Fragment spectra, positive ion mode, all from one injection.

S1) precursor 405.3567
SMALL:
57.034 [C3H5O+]; 59.050 [C3H7O+]; 75.045 [C3H7O2+]; 87.044 [C4H7O2+]; 101.060 [C5H9O2+]; 119.070 [C5H11O3+]; 145.086 [C7H13O3+]; 181.107 [C7H17O5+]
LARGE:
57.071 [C4H9+]; 71.086 [C5H11+]; 89.060; 107.071 [C4H11O3+]
Best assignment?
Ion C23H49O5+, likely [M+H]+ of C23H48O5; structure open. Likely class: Glycerolipids. Confidence 0.99. Eluted at 6.1 min.

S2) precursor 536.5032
SMALL:
55.055 [C4H7+]; 56.050 [C3H6N+]; 57.071 [C4H9+]; 67.055 [C5H7+]; 69.070 [C5H9+]; 70.066 [C4H8N+]; 71.086 [C5H11+]; 74.097 [C4H12N+]; 79.055 [C6H7+]; 81.070 [C6H9+]; 83.086 [C6H11+]; 85.102 [C6H13+]; 93.070 [C7H9+]; 95.086 [C7H11+]; 97.101 [C7H13+]; 107.086 [C8H11+]; 109.101 [C8H13+]; 121.101 [C9H13+]; 134.119; 140.143 [C9H18N+]; 154.122 [C9H16NO+]; 222.221 [C15H28N+]; 250.216 [C16H28NO+]; 268.227 [C16H30NO2+]; 268.299; 508.508; 518.493 [C34H64NO2+ (loss of H2O)]
LARGE:
536.503 [C34H66NO3+ (precursor)]
What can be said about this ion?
Composition C34H66NO3+; not identified further. Confidence 0.99. Eluted at 6.2 min.
Ranked candidates for C34H65NO3 [M+H]+: CCCCCCCCC=CCCCCCCCCNC(=O)CCCCCCCCCCCCCCC(=O)O (in silico), p=0.20; something else, p=0.80

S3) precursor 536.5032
SMALL:
55.055 [C4H7+]; 57.071 [C4H9+]; 67.055 [C5H7+]; 69.070 [C5H9+]; 70.066 [C4H8N+]; 71.086 [C5H11+]; 79.055 [C6H7+]; 81.070 [C6H9+]; 83.086 [C6H11+]; 85.102 [C6H13+]; 93.070 [C7H9+]; 95.086 [C7H11+]; 97.101 [C7H13+]; 107.086 [C8H11+]; 109.101 [C8H13+]; 113.096 [C7H13O+]; 121.101 [C9H13+]; 124.112 [C8H14N+]; 134.120; 135.116 [C10H15+]; 156.138 [C9H18NO+]; 250.216 [C16H28NO+]; 268.227 [C16H30NO2+]; 268.299; 394.404; 508.507; 518.492 [C34H64NO2+ (loss of H2O)]
LARGE:
536.503 [C34H66NO3+ (precursor)]
Best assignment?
Composition C34H66NO3+; not identified further. Confidence 0.99. Eluted at 6.4 min.
Ranked candidates for C34H65NO3 [M+H]+: CCCCCCCCC=CCCCCCCCCNC(=O)CCCCCCCCCCCCCCC(=O)O (in silico), p=0.20; something else, p=0.80

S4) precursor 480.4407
SMALL:
55.055 [C4H7+]; 57.071 [C4H9+]; 67.055 [C5H7+]; 69.070 [C5H9+]; 71.086 [C5H11+]; 74.097 [C4H12N+]; 79.054 [C6H7+]; 81.070 [C6H9+]; 83.086 [C6H11+]; 85.102 [C6H13+]; 93.070 [C7H9+]; 95.086 [C7H11+]; 97.102 [C7H13+]; 107.085 [C8H11+]; 109.101 [C8H13+]; 112.112 [C7H14N+]; 121.101 [C9H13+]; 212.237 [C14H30N+]; 226.252 [C15H32N+]; 236.201 [C15H26NO+]; 240.268 [C16H34N+]; 250.216; 254.212 [C15H28NO2+]; 268.227 [C16H30NO2+]; 303.332; 452.445
LARGE:
462.430 [C30H56NO2+ (loss of H2O)]; 480.441 [C30H58NO3+ (precursor)]
What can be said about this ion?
Composition C30H58NO3+; not identified further. Confidence 0.93. Eluted at 6.8 min.

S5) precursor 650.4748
SMALL:
55.055 [C4H7+]; 67.055 [C5H7+]; 74.097 [C4H12N+]; 83.086 [C6H11+]; 97.101 [C7H13+]; 111.117 [C8H15+]; 123.117 [C9H15+]; 125.133 [C9H17+]; 137.132 [C10H17+]; 218.943; 254.247; 268.262; 285.243 [C17H33O3+]
LARGE:
57.071 [C4H9+]; 69.070 [C5H9+]; 71.086 [C5H11+]; 81.070 [C6H9+]; 85.102 [C6H13+]; 95.086 [C7H11+]; 109.101 [C8H13+]; 509.456 [C32H61O4+ (loss of C2H8NO4P)]
Best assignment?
[M+H]+ of PE 29:0, C34H68NO8P (rule-based lipid annotation). Only the total of carbons and double bonds is known. Eluted at 6.9 min.

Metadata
Organism: Streptomyces sp.
Instrument: Q Exactive HF
Method: high mass range acquisition
Data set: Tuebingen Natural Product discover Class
